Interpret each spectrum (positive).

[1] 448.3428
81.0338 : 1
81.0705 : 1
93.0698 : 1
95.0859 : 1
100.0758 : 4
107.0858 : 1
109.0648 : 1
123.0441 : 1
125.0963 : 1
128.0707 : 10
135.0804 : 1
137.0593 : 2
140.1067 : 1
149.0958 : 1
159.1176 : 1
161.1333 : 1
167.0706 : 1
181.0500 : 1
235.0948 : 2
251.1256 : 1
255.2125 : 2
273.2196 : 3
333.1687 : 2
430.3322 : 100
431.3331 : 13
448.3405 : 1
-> Composition C27H46NO4+; not identified further. Likely class: Steroids and steroid derivatives. Confidence 1.00. Observed at 224 s.
Peaks: 448.3405: C27H46NO4+ (precursor); 430.3322: C27H44NO3+ loss of H2O; 128.0707: C6H10NO2+; 100.0758: C5H10NO+

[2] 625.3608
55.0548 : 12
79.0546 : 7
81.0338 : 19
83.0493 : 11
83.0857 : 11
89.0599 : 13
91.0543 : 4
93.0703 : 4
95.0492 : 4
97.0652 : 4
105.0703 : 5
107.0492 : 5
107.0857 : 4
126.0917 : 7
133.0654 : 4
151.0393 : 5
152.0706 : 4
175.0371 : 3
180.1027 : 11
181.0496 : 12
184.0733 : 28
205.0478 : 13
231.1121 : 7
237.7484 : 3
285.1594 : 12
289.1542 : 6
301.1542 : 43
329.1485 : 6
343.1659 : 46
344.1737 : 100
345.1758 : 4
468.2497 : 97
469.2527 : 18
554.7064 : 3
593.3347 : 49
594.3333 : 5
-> Ion C34H49N4O7+, likely [M+H]+ of C34H48N4O7; structure open. Likely class: Tetrapyrroles and derivatives. Confidence 0.94. Observed at 229 s.
Peaks: 593.3347: C33H45N4O6+ loss of CH4O; 468.2497: C26H34N3O5+; 344.1737: C19H24N2O4+•; 343.1659: C19H23N2O4+; 301.1542: C17H21N2O3+; 289.1542: C16H21N2O3+; 285.1594: C17H21N2O2+; 205.0478: C9H7N3O3+•; 184.0733: C9H12O4+•; 181.0496: C9H9O4+; 180.1027: C10H14NO2+; 152.0706: C8H10NO2+; 151.0393: C8H7O3+; 126.0917: C7H12NO+; 107.0857: C8H11+; 107.0492: C7H7O+; 105.0703: C8H9+; 95.0492: C6H7O+; 93.0703: C7H9+; 91.0543: C7H7+; 83.0857: C6H11+; 83.0493: C5H7O+; 81.0338: C5H5O+; 79.0546: C6H7+; 55.0548: C4H7+

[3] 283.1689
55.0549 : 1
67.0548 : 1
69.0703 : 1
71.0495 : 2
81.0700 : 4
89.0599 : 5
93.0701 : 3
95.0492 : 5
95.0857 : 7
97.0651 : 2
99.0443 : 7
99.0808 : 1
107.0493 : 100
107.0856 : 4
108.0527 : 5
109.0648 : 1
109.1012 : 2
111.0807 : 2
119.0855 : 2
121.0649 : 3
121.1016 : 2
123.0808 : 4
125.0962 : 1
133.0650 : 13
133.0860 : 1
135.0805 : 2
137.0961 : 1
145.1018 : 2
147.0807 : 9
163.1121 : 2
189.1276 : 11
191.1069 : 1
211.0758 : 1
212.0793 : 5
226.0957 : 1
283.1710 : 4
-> Composition C19H23O2+; not identified further. Confidence 1.00. Observed at 229 s.
Chance of each structure for C19H24O3 [M+H-H2O]+: Centrolobol, Oc1ccc(CCCCC(O)CCc2ccc(O)cc2)cc1: 0.10; other: 0.90
Peaks: 283.1710: C19H23O2+ (precursor); 189.1276: C13H17O+ loss of C6H6O; 147.0807: C10H11O+; 133.0650: C9H9O+; 107.0493: C7H7O+; 99.0443: C5H7O2+; 95.0857: C7H11+; 95.0492: C6H7O+; 81.0700: C6H9+

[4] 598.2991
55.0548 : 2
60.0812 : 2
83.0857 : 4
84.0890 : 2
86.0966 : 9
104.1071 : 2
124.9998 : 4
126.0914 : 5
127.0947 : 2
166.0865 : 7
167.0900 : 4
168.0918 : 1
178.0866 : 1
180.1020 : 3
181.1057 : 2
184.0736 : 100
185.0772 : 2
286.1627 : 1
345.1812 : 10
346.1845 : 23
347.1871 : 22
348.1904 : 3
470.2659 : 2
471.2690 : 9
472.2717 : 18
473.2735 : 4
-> No annotation. Observed at 232 s.

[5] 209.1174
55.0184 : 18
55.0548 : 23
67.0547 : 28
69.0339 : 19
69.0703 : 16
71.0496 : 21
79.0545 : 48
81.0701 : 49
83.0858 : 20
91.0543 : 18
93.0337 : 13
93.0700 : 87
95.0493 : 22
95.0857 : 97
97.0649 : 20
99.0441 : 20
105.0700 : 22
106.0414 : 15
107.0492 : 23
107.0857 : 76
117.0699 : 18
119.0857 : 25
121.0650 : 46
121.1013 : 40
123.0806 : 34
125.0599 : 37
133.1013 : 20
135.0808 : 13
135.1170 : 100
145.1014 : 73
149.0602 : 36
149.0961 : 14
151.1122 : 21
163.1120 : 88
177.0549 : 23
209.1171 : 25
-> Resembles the [M+H]+ spectrum of Dihydroactinidiolide (CC1(C)CCCC2(C)OC(=O)C=C12, m/z 181.1223); the precursor differs by +CO. That gives C12H16O3 ([M+H]+). The scaffold is a hypothesis. Observed at 233 s.
Peaks: 209.1171: C12H17O3+ (precursor); 163.1120: C11H15O+ loss of CH2O2; 149.0961: C10H13O+ loss of C2H4O2; 149.0602: C9H9O2+ loss of C3H8O; 145.1014: C11H13+ loss of CH2O2 + H2O; 135.1170: C10H15+ loss of C2H2O3; 135.0808: C9H11O+ loss of C3H6O2; 125.0599: C7H9O2+ loss of C5H8O; 123.0806: C8H11O+ loss of C4H6O2; 121.1013: C9H13+ loss of C3H4O3; 121.0650: C8H9O+ loss of C4H8O2; 119.0857: C9H11+ loss of C3H6O3; 117.0699: C9H9+ loss of C3H8O3; 107.0857: C8H11+; 107.0492: C7H7O+; 105.0700: C8H9+; 97.0649: C6H9O+; 95.0857: C7H11+; 95.0493: C6H7O+; 93.0700: C7H9+; 91.0543: C7H7+; 81.0701: C6H9+; 79.0545: C6H7+; 71.0496: C4H7O+; 69.0703: C5H9+; 69.0339: C4H5O+; 67.0547: C5H7+; 55.0548: C4H7+; 55.0184: C3H3O+

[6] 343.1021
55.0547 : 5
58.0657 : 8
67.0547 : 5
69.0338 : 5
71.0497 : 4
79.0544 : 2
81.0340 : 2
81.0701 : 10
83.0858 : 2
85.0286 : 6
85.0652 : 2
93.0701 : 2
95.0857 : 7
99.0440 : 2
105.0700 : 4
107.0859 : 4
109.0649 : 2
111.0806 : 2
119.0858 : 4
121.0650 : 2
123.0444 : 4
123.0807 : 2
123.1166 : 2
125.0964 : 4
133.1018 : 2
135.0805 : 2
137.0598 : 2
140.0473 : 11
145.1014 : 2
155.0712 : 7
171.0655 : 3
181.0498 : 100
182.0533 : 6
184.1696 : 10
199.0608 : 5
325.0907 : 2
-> Composition C15H19O9+; not identified further. Confidence 0.97. Observed at 237 s.
Peaks: 199.0608: C9H11O5+; 181.0498: C9H9O4+; 155.0712: C8H11O3+; 140.0473: C7H8O3+•; 125.0964: C8H13O+; 123.0444: C7H7O2+; 119.0858: C9H11+; 107.0859: C8H11+; 105.0700: C8H9+; 95.0857: C7H11+; 85.0286: C4H5O2+; 81.0701: C6H9+; 71.0497: C4H7O+; 69.0338: C4H5O+; 67.0547: C5H7+; 55.0547: C4H7+

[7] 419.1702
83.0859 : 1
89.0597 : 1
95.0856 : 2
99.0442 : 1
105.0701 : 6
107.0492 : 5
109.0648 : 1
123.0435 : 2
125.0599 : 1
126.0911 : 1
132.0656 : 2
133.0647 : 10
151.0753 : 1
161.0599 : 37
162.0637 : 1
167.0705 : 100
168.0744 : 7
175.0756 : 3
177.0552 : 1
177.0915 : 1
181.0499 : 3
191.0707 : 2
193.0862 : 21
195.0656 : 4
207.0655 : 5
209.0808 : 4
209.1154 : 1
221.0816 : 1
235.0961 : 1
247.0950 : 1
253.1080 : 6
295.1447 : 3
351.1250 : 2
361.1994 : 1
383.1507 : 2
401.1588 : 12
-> Ion C22H27O8+, likely [M+H]+ of C22H26O8; structure open. Likely class: Furanoid lignans. Confidence 0.96. Observed at 237 s.
Chance of each structure for C22H26O8 [M+H]+: 3,4-bis[(4-hydroxy-3,5-dimethoxyphenyl)methyl]oxolan-2-one, COc1cc(CC2COC(=O)C2Cc2cc(OC)c(O)c(OC)c2)cc(OC)c1O (in silico): 0.11; other: 0.89
Peaks: 401.1588: C22H25O7+ loss of H2O; 253.1080: C13H17O5+; 207.0655: C11H11O4+; 193.0862: C11H13O3+; 167.0705: C9H11O3+; 161.0599: C10H9O2+; 133.0647: C9H9O+; 107.0492: C7H7O+; 105.0701: C8H9+

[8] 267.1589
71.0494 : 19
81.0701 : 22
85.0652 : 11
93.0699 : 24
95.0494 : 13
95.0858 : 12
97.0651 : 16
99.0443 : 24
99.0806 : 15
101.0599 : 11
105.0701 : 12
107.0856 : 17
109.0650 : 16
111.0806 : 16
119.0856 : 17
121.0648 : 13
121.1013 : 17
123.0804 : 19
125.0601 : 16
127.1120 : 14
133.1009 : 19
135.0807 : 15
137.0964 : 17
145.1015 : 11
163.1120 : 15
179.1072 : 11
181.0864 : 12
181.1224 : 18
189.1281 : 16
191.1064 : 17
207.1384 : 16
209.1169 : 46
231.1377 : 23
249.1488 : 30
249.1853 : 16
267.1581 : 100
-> Composition C15H23O4+; not identified further. Confidence 1.00. Observed at 240 s.
Peaks: 267.1581: C15H23O4+ (precursor); 249.1488: C15H21O3+ loss of H2O; 231.1377: C15H19O2+ loss of 2 H2O; 209.1169: C12H17O3+ loss of C3H6O; 207.1384: C13H19O2+ loss of C2H4O2; 191.1064: C12H15O2+ loss of C3H8O2; 189.1281: C13H17O+ loss of C2H6O3; 181.1224: C11H17O2+ loss of C4H6O2; 181.0864: C10H13O3+ loss of C5H10O; 179.1072: C11H15O2+ loss of C4H8O2; 163.1120: C11H15O+; 145.1015: C11H13+; 137.0964: C9H13O+; 135.0807: C9H11O+; 133.1009: C10H13+; 127.1120: C8H15O+; 125.0601: C7H9O2+; 123.0804: C8H11O+; 121.1013: C9H13+; 121.0648: C8H9O+; 119.0856: C9H11+; 111.0806: C7H11O+; 109.0650: C7H9O+; 107.0856: C8H11+; 105.0701: C8H9+; 101.0599: C5H9O2+; 99.0806: C6H11O+; 99.0443: C5H7O2+; 97.0651: C6H9O+; 95.0858: C7H11+; 95.0494: C6H7O+; 93.0699: C7H9+; 85.0652: C5H9O+; 81.0701: C6H9+; 71.0494: C4H7O+

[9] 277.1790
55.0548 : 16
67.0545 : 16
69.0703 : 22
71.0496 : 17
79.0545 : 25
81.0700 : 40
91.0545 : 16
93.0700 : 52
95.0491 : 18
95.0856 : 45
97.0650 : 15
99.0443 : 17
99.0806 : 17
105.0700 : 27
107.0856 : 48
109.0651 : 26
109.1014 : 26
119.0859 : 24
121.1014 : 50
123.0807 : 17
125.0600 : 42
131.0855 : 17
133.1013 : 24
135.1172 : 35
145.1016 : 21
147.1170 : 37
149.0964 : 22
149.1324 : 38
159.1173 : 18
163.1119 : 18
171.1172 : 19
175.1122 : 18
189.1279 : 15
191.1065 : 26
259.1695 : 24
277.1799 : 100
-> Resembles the [M+H-H2O]+ spectrum of 2-Methyl-6-methylidene-9-propan-2-yl-11-oxatricyclo[6.2.1.01,5]undecan-8-ol (C=C1CC2(O)OC3(CC2C(C)C)C(C)CCC13, m/z 219.1743); the precursor differs by +C2H2O2. That gives C17H25O3+. The scaffold is a hypothesis. Observed at 248 s.
Peaks: 277.1799: C17H25O3+ (precursor); 259.1695: C17H23O2+ loss of H2O; 191.1065: C12H15O2+ loss of C5H10O; 163.1119: C11H15O+; 159.1173: C12H15+; 149.1324: C11H17+; 149.0964: C10H13O+; 147.1170: C11H15+; 145.1016: C11H13+; 135.1172: C10H15+; 133.1013: C10H13+; 131.0855: C10H11+; 125.0600: C7H9O2+; 123.0807: C8H11O+; 121.1014: C9H13+; 119.0859: C9H11+; 109.1014: C8H13+; 109.0651: C7H9O+; 107.0856: C8H11+; 105.0700: C8H9+; 97.0650: C6H9O+; 95.0856: C7H11+; 93.0700: C7H9+; 91.0545: C7H7+; 81.0700: C6H9+; 79.0545: C6H7+; 71.0496: C4H7O+; 69.0703: C5H9+; 67.0545: C5H7+; 55.0548: C4H7+

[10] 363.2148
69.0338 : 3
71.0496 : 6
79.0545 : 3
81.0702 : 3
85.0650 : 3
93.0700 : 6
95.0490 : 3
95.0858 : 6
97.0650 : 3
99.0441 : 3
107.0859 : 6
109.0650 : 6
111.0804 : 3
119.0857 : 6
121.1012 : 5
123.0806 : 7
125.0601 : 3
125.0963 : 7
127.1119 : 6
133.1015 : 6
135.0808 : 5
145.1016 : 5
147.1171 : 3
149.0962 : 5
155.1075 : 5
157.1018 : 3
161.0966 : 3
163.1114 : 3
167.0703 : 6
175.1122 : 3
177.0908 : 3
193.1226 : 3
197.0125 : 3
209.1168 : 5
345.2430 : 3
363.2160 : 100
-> Composition C19H32NaO5+; not identified further. Another ion of the same compound would help confirm this. Confidence 0.94. Observed at 258 s.
Peaks: 363.2160: C19H32NaO5+ (precursor); 209.1168: C12H17O3+; 193.1226: C12H17O2+; 177.0908: C11H13O2+; 175.1122: C12H15O+; 167.0703: C9H11O3+; 163.1114: C11H15O+; 161.0966: C11H13O+; 157.1018: C12H13+; 155.1075: C9H15O2+; 149.0962: C10H13O+; 147.1171: C11H15+; 145.1016: C11H13+; 135.0808: C9H11O+; 133.1015: C10H13+; 127.1119: C8H15O+; 125.0963: C8H13O+; 125.0601: C7H9O2+; 123.0806: C8H11O+; 121.1012: C9H13+; 119.0857: C9H11+; 111.0804: C7H11O+; 109.0650: C7H9O+; 107.0859: C8H11+; 99.0441: C5H7O2+; 97.0650: C6H9O+; 95.0858: C7H11+; 95.0490: C6H7O+; 93.0700: C7H9+; 85.0650: C5H9O+; 81.0702: C6H9+; 79.0545: C6H7+; 71.0496: C4H7O+; 69.0338: C4H5O+

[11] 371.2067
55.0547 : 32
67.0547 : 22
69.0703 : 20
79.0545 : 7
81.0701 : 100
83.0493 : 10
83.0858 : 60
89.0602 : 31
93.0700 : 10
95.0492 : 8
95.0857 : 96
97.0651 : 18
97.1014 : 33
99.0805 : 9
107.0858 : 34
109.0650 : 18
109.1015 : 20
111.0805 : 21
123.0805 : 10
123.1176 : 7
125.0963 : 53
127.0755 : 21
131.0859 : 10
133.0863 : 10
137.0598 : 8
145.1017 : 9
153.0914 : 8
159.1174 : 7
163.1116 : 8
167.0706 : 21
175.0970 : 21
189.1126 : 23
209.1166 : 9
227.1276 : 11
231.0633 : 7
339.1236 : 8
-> Composition C19H31O7+; not identified further. Another ion of the same compound would help confirm this. Confidence 0.93. Observed at 260 s.
Peaks: 227.1276: C12H19O4+; 209.1166: C12H17O3+; 189.1126: C9H17O4+; 175.0970: C8H15O4+; 167.0706: C9H11O3+; 163.1116: C11H15O+; 159.1174: C12H15+; 153.0914: C9H13O2+; 145.1017: C11H13+; 137.0598: C8H9O2+; 133.0863: C6H13O3+; 131.0859: C10H11+; 127.0755: C7H11O2+; 125.0963: C8H13O+; 123.1176: C9H15+; 123.0805: C8H11O+; 111.0805: C7H11O+; 109.1015: C8H13+; 109.0650: C7H9O+; 107.0858: C8H11+; 99.0805: C6H11O+; 97.1014: C7H13+; 97.0651: C6H9O+; 95.0857: C7H11+; 95.0492: C6H7O+; 93.0700: C7H9+; 89.0602: C4H9O2+; 83.0858: C6H11+; 83.0493: C5H7O+; 81.0701: C6H9+; 79.0545: C6H7+; 69.0703: C5H9+; 67.0547: C5H7+; 55.0547: C4H7+

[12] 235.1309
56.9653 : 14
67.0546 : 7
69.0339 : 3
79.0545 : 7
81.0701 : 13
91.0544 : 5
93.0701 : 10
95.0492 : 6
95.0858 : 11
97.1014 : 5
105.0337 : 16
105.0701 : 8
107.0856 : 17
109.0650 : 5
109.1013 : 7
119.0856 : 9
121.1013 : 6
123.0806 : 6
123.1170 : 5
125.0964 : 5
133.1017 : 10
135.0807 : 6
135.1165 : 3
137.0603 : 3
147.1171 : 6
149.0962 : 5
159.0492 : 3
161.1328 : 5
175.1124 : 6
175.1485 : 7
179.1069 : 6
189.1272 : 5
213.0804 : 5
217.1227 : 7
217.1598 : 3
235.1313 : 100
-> Composition C12H20NaO3+; not identified further. Another ion of the same compound would help confirm this. Confidence 0.94. Observed at 262 s.
Peaks: 235.1313: C12H20NaO3+ (precursor); 179.1069: C11H15O2+ loss of CH5NaO; 175.1124: C12H15O+ loss of H5NaO2; 161.1328: C12H17+ loss of H3NaO3; 149.0962: C10H13O+ loss of C2H7NaO2; 147.1171: C11H15+ loss of CH5NaO3; 137.0603: C8H9O2+ loss of C4H11NaO; 135.1165: C10H15+; 135.0807: C9H11O+; 133.1017: C10H13+; 125.0964: C8H13O+; 123.1170: C9H15+; 123.0806: C8H11O+; 121.1013: C9H13+; 119.0856: C9H11+; 109.1013: C8H13+; 109.0650: C7H9O+; 107.0856: C8H11+; 105.0701: C8H9+; 105.0337: C7H5O+; 97.1014: C7H13+; 95.0858: C7H11+; 95.0492: C6H7O+; 93.0701: C7H9+; 91.0544: C7H7+; 81.0701: C6H9+; 79.0545: C6H7+; 69.0339: C4H5O+; 67.0546: C5H7+

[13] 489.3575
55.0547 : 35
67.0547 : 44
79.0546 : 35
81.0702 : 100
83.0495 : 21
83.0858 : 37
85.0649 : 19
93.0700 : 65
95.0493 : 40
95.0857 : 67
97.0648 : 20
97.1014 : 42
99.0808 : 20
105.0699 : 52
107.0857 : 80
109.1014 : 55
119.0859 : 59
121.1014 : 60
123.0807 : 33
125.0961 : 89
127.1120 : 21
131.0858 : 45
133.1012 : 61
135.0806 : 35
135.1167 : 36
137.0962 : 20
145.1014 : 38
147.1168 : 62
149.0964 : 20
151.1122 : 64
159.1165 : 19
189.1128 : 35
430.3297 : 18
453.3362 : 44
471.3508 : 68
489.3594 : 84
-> Composition C30H49O5+; not identified further. Confidence 0.99. Observed at 263 s.
Peaks: 489.3594: C30H49O5+ (precursor); 453.3362: C30H45O3+ loss of 2 H2O; 189.1128: C9H17O4+; 159.1165: C12H15+; 151.1122: C10H15O+; 149.0964: C10H13O+; 147.1168: C11H15+; 145.1014: C11H13+; 137.0962: C9H13O+; 135.1167: C10H15+; 135.0806: C9H11O+; 133.1012: C10H13+; 131.0858: C10H11+; 127.1120: C8H15O+; 125.0961: C8H13O+; 123.0807: C8H11O+; 121.1014: C9H13+; 119.0859: C9H11+; 109.1014: C8H13+; 107.0857: C8H11+; 105.0699: C8H9+; 99.0808: C6H11O+; 97.1014: C7H13+; 97.0648: C6H9O+; 95.0857: C7H11+; 95.0493: C6H7O+; 93.0700: C7H9+; 85.0649: C5H9O+; 83.0858: C6H11+; 83.0495: C5H7O+; 81.0702: C6H9+; 79.0546: C6H7+; 67.0547: C5H7+; 55.0547: C4H7+

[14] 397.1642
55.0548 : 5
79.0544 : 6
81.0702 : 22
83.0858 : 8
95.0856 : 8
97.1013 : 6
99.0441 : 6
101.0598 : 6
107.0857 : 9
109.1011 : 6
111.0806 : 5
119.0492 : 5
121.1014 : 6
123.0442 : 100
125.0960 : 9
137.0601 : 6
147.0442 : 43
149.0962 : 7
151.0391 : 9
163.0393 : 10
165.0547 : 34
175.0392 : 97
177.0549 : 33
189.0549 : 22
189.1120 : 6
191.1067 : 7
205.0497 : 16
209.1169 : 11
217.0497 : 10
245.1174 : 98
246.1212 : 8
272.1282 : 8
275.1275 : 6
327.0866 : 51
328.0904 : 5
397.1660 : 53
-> Ion formula probably C23H25O6+. Confidence 0.68. Observed at 267 s.
Peaks: 397.1660: C23H25O6+ (precursor); 327.0866: C18H15O6+ loss of C5H10; 275.1275: C16H19O4+; 245.1174: C15H17O3+; 217.0497: C12H9O4+; 209.1169: C12H17O3+; 205.0497: C11H9O4+; 191.1067: C12H15O2+; 189.1120: C9H17O4+; 189.0549: C11H9O3+; 177.0549: C10H9O3+; 175.0392: C10H7O3+; 165.0547: C9H9O3+; 163.0393: C9H7O3+; 151.0391: C8H7O3+; 149.0962: C10H13O+; 147.0442: C9H7O2+; 137.0601: C8H9O2+; 125.0960: C8H13O+; 123.0442: C7H7O2+; 121.1014: C9H13+; 119.0492: C8H7O+; 111.0806: C7H11O+; 109.1011: C8H13+; 107.0857: C8H11+; 101.0598: C5H9O2+; 99.0441: C5H7O2+; 97.1013: C7H13+; 95.0856: C7H11+; 83.0858: C6H11+; 81.0702: C6H9+; 79.0544: C6H7+; 55.0548: C4H7+

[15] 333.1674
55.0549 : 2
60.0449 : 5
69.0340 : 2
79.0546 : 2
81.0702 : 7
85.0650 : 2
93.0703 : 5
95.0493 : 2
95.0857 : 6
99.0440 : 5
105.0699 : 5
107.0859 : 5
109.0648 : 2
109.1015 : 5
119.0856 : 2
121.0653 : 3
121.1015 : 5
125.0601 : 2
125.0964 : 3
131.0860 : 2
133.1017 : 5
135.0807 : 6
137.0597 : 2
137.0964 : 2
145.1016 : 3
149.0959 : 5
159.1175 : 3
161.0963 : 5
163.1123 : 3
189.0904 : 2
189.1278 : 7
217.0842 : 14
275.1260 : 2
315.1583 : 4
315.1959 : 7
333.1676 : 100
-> Composition C17H26NaO5+; not identified further. Another ion of the same compound would help confirm this. Confidence 0.92. Observed at 268 s.
Peaks: 333.1676: C17H26NaO5+ (precursor); 315.1583: C17H24NaO4+ loss of H2O; 275.1260: C14H20NaO4+ loss of C3H6O; 217.0842: C11H14NaO3+; 189.1278: C13H17O+; 189.0904: C12H13O2+; 163.1123: C11H15O+; 161.0963: C11H13O+; 159.1175: C12H15+; 149.0959: C10H13O+; 145.1016: C11H13+; 137.0964: C9H13O+; 137.0597: C8H9O2+; 135.0807: C9H11O+; 133.1017: C10H13+; 131.0860: C10H11+; 125.0964: C8H13O+; 125.0601: C7H9O2+; 121.1015: C9H13+; 121.0653: C8H9O+; 119.0856: C9H11+; 109.1015: C8H13+; 109.0648: C7H9O+; 107.0859: C8H11+; 105.0699: C8H9+; 99.0440: C5H7O2+; 95.0857: C7H11+; 95.0493: C6H7O+; 93.0703: C7H9+; 85.0650: C5H9O+; 81.0702: C6H9+; 79.0546: C6H7+; 69.0340: C4H5O+; 55.0549: C4H7+

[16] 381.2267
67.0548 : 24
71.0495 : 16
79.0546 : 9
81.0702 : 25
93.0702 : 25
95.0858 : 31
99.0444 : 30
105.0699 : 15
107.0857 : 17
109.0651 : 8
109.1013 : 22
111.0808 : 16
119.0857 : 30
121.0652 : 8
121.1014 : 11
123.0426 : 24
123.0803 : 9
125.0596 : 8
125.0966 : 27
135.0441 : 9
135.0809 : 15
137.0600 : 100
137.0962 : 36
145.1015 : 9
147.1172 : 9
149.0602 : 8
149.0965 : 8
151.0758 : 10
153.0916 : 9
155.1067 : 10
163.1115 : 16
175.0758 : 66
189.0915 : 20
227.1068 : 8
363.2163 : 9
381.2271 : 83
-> Ion formula probably C21H33O6+. Confidence 0.89. Observed at 271 s.
Peaks: 381.2271: C21H33O6+ (precursor); 363.2163: C21H31O5+ loss of H2O; 189.0915: C12H13O2+; 175.0758: C11H11O2+; 163.1115: C11H15O+; 155.1067: C9H15O2+; 153.0916: C9H13O2+; 151.0758: C9H11O2+; 149.0965: C10H13O+; 149.0602: C9H9O2+; 147.1172: C11H15+; 145.1015: C11H13+; 137.0962: C9H13O+; 137.0600: C8H9O2+; 135.0809: C9H11O+; 135.0441: C8H7O2+; 125.0966: C8H13O+; 125.0596: C7H9O2+; 123.0803: C8H11O+; 121.1014: C9H13+; 121.0652: C8H9O+; 119.0857: C9H11+; 111.0808: C7H11O+; 109.1013: C8H13+; 109.0651: C7H9O+; 107.0857: C8H11+; 105.0699: C8H9+; 99.0444: C5H7O2+; 95.0858: C7H11+; 93.0702: C7H9+; 81.0702: C6H9+; 79.0546: C6H7+; 71.0495: C4H7O+; 67.0548: C5H7+

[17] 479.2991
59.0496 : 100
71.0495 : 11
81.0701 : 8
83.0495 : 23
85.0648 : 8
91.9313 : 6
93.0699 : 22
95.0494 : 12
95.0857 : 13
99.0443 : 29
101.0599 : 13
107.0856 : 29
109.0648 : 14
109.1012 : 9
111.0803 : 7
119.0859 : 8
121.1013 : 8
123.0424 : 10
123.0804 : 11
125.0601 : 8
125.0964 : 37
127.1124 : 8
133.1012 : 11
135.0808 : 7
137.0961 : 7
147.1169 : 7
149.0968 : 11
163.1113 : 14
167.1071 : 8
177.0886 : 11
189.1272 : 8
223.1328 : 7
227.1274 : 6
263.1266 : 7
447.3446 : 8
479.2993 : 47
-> Composition C27H43O7+; not identified further. Confidence 0.93. Observed at 273 s.
Peaks: 479.2993: C27H43O7+ (precursor); 227.1274: C12H19O4+; 223.1328: C13H19O3+; 189.1272: C13H17O+; 167.1071: C10H15O2+; 163.1113: C11H15O+; 149.0968: C10H13O+; 147.1169: C11H15+; 137.0961: C9H13O+; 135.0808: C9H11O+; 133.1012: C10H13+; 127.1124: C8H15O+; 125.0964: C8H13O+; 125.0601: C7H9O2+; 123.0804: C8H11O+; 121.1013: C9H13+; 119.0859: C9H11+; 111.0803: C7H11O+; 109.1012: C8H13+; 109.0648: C7H9O+; 107.0856: C8H11+; 101.0599: C5H9O2+; 99.0443: C5H7O2+; 95.0857: C7H11+; 95.0494: C6H7O+; 93.0699: C7H9+; 85.0648: C5H9O+; 83.0495: C5H7O+; 81.0701: C6H9+; 71.0495: C4H7O+; 59.0496: C3H7O+

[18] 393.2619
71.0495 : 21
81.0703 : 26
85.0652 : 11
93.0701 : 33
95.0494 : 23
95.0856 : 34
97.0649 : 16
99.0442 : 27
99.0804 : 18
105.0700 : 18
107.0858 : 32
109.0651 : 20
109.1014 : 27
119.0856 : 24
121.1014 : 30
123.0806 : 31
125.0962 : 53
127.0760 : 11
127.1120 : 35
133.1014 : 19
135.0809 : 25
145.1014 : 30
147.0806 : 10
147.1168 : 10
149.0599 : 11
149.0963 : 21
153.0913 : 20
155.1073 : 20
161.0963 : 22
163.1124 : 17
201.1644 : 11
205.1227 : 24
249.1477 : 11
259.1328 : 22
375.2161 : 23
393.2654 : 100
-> Ion formula probably C23H37O5+. Another ion of the same compound would help confirm this. Confidence 0.81. Observed at 277 s.
Peaks: 393.2654: C23H37O5+ (precursor); 205.1227: C13H17O2+; 201.1644: C15H21+; 163.1124: C11H15O+; 161.0963: C11H13O+; 155.1073: C9H15O2+; 153.0913: C9H13O2+; 149.0963: C10H13O+; 149.0599: C9H9O2+; 147.1168: C11H15+; 147.0806: C10H11O+; 145.1014: C11H13+; 135.0809: C9H11O+; 133.1014: C10H13+; 127.1120: C8H15O+; 127.0760: C7H11O2+; 125.0962: C8H13O+; 123.0806: C8H11O+; 121.1014: C9H13+; 119.0856: C9H11+; 109.1014: C8H13+; 109.0651: C7H9O+; 107.0858: C8H11+; 105.0700: C8H9+; 99.0804: C6H11O+; 99.0442: C5H7O2+; 97.0649: C6H9O+; 95.0856: C7H11+; 95.0494: C6H7O+; 93.0701: C7H9+; 85.0652: C5H9O+; 81.0703: C6H9+; 71.0495: C4H7O+

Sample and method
Organism: Homo sapiens
Acquired on: Q Exactive
Study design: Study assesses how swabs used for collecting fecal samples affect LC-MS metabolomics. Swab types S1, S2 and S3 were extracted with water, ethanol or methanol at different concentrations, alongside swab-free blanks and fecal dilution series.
Run details: method: C18 RP-UHPLC Q Exactive positive; material: feces; extract: 90% ethanol; swab type: S2
Dataset: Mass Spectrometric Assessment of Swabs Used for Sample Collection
